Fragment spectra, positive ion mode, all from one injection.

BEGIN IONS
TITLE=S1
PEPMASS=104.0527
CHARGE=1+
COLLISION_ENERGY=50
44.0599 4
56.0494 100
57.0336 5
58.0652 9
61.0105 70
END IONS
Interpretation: The ion is C4H10NS+. May be an in-source fragment. RT = 381 s.
Peaks:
- m/z 56.0494 C3H6N+ loss of CH4S
- m/z 58.0652 C3H8N+ loss of CH2S
- m/z 61.0105 C2H5S+ loss of C2H5N

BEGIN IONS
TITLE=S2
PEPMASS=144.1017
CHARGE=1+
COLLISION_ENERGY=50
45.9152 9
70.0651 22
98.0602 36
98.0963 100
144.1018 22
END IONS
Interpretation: The ion is C7H14NO2+. Class: Carboxylic acids and derivatives. RT = 382 s.
Peaks:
- m/z 70.0651 C4H8N+ loss of C3H6O2
- m/z 98.0602 C5H8NO+ loss of C2H6O
- m/z 98.0963 C6H12N+ loss of CH2O2
- m/z 144.1018 precursor

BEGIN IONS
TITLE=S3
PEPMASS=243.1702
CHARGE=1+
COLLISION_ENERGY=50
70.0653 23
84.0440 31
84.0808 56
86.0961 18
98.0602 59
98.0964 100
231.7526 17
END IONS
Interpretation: The ion is C12H23N2O3+. RT = 382 s.
Peaks:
- m/z 70.0653 C4H8N+
- m/z 84.0440 C4H6NO+
- m/z 84.0808 C5H10N+
- m/z 86.0961 C5H12N+
- m/z 98.0602 C5H8NO+
- m/z 98.0964 C6H12N+

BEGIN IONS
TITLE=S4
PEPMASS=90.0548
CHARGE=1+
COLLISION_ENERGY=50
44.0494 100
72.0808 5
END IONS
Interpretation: The ion is C3H8NO2+. RT = 382 s.
Peaks:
- m/z 44.0494 C2H6N+ loss of CH2O2
Ranked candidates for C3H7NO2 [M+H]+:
- Alanine, CC(N)C(=O)O (26%)
- other (74%)

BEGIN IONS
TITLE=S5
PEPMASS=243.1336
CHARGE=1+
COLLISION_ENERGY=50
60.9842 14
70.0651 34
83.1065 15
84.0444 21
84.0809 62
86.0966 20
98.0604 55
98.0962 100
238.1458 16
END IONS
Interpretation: The ion is C11H19N2O4+. RT = 382 s.
Peaks:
- m/z 70.0651 C4H8N+
- m/z 84.0444 C4H6NO+
- m/z 84.0809 C5H10N+
- m/z 86.0966 C5H12N+
- m/z 98.0604 C5H8NO+
- m/z 98.0962 C6H12N+

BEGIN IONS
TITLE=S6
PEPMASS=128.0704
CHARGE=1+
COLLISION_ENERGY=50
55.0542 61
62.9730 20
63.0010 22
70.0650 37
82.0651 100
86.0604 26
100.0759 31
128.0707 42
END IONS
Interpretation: The ion is C6H10NO2+. RT = 382 s.
Peaks:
- m/z 55.0542 C4H7+ loss of C2H3NO2
- m/z 70.0650 C4H8N+ loss of C2H2O2
- m/z 82.0651 C5H8N+ loss of CH2O2
- m/z 86.0604 C4H8NO+ loss of C2H2O
- m/z 100.0759 C5H10NO+ loss of CO
- m/z 128.0707 precursor

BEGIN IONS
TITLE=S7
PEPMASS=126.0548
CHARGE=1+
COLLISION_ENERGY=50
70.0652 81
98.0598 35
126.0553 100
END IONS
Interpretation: The ion is C6H8NO2+. RT = 383 s.
Peaks:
- m/z 70.0652 C4H8N+ loss of C2O2
- m/z 98.0598 C5H8NO+ loss of CO
- m/z 126.0553 precursor

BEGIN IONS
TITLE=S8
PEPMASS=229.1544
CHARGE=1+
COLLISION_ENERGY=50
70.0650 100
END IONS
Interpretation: The ion is C11H21N2O3+. RT = 383 s.
Peaks:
- m/z 70.0650 C4H8N+

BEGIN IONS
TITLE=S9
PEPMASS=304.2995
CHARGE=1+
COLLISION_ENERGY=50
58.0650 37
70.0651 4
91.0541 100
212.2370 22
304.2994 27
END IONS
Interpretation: The ion is C21H38N+. Class: Benzene and substituted derivatives. RT = 383 s.
Peaks:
- m/z 58.0650 C3H8N+
- m/z 70.0651 C4H8N+
- m/z 91.0541 C7H7+
- m/z 212.2370 C14H30N+ loss of C7H8
- m/z 304.2994 precursor

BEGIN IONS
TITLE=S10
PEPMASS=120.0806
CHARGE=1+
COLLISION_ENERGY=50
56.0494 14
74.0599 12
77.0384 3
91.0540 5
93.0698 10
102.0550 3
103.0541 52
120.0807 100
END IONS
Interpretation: The ion is C8H10N+. May be an in-source fragment. RT = 383 s.
Peaks:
- m/z 56.0494 C3H6N+ loss of C5H4
- m/z 77.0384 C6H5+ loss of C2H5N
- m/z 91.0540 C7H7+ loss of CH3N
- m/z 93.0698 C7H9+ loss of HCN
- m/z 103.0541 C8H7+ loss of NH3
- m/z 120.0807 precursor

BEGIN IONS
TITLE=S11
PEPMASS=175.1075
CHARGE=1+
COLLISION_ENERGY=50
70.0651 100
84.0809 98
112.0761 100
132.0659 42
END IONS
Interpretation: The ion is C7H15N2O3+. Class: Carboxylic acids and derivatives. RT = 383 s.
Peaks:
- m/z 70.0651 C4H8N+
- m/z 84.0809 C5H10N+ loss of C2H5NO3
- m/z 112.0761 C6H10NO+ loss of CH5NO2
- m/z 132.0659 C5H10NO3+ loss of C2H5N
Ranked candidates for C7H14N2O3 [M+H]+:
- N-epsilon-Formyl-L-lysine, NC(CCCCNC=O)C(=O)O (14%)
- other (86%)

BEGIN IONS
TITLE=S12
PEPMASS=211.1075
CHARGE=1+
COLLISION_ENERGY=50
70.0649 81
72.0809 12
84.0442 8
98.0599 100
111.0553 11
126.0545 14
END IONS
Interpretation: The ion is C10H15N2O3+. RT = 384 s.
Peaks:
- m/z 70.0649 C4H8N+
- m/z 72.0809 C4H10N+
- m/z 84.0442 C4H6NO+
- m/z 98.0599 C5H8NO+
- m/z 111.0553 C5H7N2O+
- m/z 126.0545 C6H8NO2+ loss of C4H7NO
Ranked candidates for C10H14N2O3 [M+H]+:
- Cyclic-Pro-hyp, O=C1C2CC(O)CN2C(=O)C2CCCN12 (10%)
- other (90%)

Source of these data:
Sample origin: Escherichia coli
MS platform: Thermo Orbitrap Exploris 240
Time: 4 h
Strain: clinical isolate
Material: culture supernatant
Dose: 4x MIC
Study: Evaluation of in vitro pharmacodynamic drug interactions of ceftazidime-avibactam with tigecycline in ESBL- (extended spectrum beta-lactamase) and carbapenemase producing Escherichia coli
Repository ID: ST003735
